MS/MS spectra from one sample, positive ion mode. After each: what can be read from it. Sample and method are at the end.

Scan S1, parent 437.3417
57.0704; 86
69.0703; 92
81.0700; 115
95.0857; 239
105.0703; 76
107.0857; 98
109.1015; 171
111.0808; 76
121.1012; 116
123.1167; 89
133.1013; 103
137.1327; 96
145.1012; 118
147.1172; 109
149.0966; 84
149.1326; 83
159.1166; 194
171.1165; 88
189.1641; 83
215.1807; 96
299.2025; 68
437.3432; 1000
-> Ion formula C30H45O2+; adduct and structure open. Eluted at 398 s.
Peak assignments: 437.3432 = C30H45O2+ (precursor); 189.1641 = C14H21+; 171.1165 = C13H15+; 159.1166 = C12H15+; 149.1326 = C11H17+; 149.0966 = C10H13O+; 147.1172 = C11H15+; 145.1012 = C11H13+; 137.1327 = C10H17+; 133.1013 = C10H13+; 123.1167 = C9H15+; 121.1012 = C9H13+; 111.0808 = C7H11O+; 109.1015 = C8H13+; 107.0857 = C8H11+; 105.0703 = C8H9+; 95.0857 = C7H11+; 81.0700 = C6H9+; 69.0703 = C5H9+; 57.0704 = C4H9+

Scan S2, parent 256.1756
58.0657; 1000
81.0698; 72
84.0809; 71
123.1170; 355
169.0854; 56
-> Ion formula C10H26NO6+; adduct and structure open. Another ion of the same compound would help confirm this. Eluted at 40 s.
Peak assignments: 123.1170 = C9H15+; 81.0698 = C6H9+

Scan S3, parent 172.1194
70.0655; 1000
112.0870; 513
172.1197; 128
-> Ion formula C6H14N5O+; adduct and structure open. Eluted at 18 s.
Peak assignments: 172.1197 = C6H14N5O+ (precursor); 112.0870 = C5H10N3+; 70.0655 = C4H8N+

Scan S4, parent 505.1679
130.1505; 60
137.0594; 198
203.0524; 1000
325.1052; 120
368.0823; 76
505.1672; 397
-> Ion formula C23H30NaO11+; adduct and structure open. Eluted at 98 s.
Peak assignments: 505.1672 = C23H30NaO11+ (precursor); 325.1052 = C17H18NaO5+; 203.0524 = C6H12NaO6+; 137.0594 = C8H9O2+

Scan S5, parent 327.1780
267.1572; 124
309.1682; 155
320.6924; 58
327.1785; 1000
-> Ion formula C15H28NaO6+; adduct and structure open. Eluted at 116 s.
Peak assignments: 327.1785 = C15H28NaO6+ (precursor); 309.1682 = C15H26NaO5+; 267.1572 = C13H24NaO4+

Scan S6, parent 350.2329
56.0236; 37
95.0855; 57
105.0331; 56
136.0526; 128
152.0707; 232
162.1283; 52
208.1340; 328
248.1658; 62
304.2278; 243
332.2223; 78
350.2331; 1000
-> Ion C20H32NO4+, likely [M+H]+ of C20H31NO4; structure open. Eluted at 317 s.
Peak assignments: 350.2331 = C20H32NO4+ (precursor); 332.2223 = C20H30NO3+; 304.2278 = C19H30NO2+; 208.1340 = C12H18NO2+; 162.1283 = C11H16N+; 152.0707 = C8H10NO2+; 136.0526 = C8H8O2+•; 105.0331 = C7H5O+; 95.0855 = C7H11+

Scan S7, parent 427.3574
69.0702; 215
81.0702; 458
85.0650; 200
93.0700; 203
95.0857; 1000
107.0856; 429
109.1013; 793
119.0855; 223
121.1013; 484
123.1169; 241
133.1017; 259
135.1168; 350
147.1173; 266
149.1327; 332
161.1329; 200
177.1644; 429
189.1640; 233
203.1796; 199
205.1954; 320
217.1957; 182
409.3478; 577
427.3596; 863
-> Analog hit: Dipterocarpol | CC(C)=CCCC(C)(O)C1CCC2(C)C1CCC1C3(C)CCC(=O)C(C)(C)C3CCC12C | [M+H]+ | delta -16.0313 | -CH4. That gives C29H46O2 ([M+H]+). Treat the relationship as a lead only. Eluted at 415 s.
Peak assignments: 427.3596 = C29H47O2+ (precursor); 409.3478 = C29H45O+; 217.1957 = C16H25+; 205.1954 = C15H25+; 203.1796 = C15H23+; 189.1640 = C14H21+; 177.1644 = C13H21+; 161.1329 = C12H17+; 149.1327 = C11H17+; 147.1173 = C11H15+; 135.1168 = C10H15+; 133.1017 = C10H13+; 123.1169 = C9H15+; 121.1013 = C9H13+; 119.0855 = C9H11+; 109.1013 = C8H13+; 107.0856 = C8H11+; 95.0857 = C7H11+; 93.0700 = C7H9+; 81.0702 = C6H9+; 69.0702 = C5H9+

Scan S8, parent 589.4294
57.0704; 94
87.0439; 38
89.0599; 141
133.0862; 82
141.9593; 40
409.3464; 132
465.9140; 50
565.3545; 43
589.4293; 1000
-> Ion C30H62NaO9+, likely [M+Na]+ of C30H62O9; structure open. Likely class: Organooxygen compounds. Another ion of the same compound would help confirm this. Eluted at 376 s.
Peak assignments: 589.4293 = C30H62NaO9+ (precursor); 133.0862 = C6H13O3+; 89.0599 = C4H9O2+; 87.0439 = C4H7O2+; 57.0704 = C4H9+

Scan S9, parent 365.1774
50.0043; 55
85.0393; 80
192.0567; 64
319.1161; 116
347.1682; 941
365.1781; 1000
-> Formula only (level 4): C21H21FN4O, [M+H]+. Eluted at 119 s.
Peak assignments: 365.1781 = C21H22FN4O+ (precursor); 347.1682 = C21H20FN4+; 85.0393 = C3H5N2O+

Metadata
Sample origin: Homo sapiens
Acquired on: Q Exactive
Method: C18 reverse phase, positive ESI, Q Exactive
Time: day 18
Material: skin swab
Extract: ethanol-water (1:1)
Treatment: bacteriophage therapy with antibiotics
Clinical group: Staphylococcus aureus device infection
Dataset: Bacteriophage
Keywords: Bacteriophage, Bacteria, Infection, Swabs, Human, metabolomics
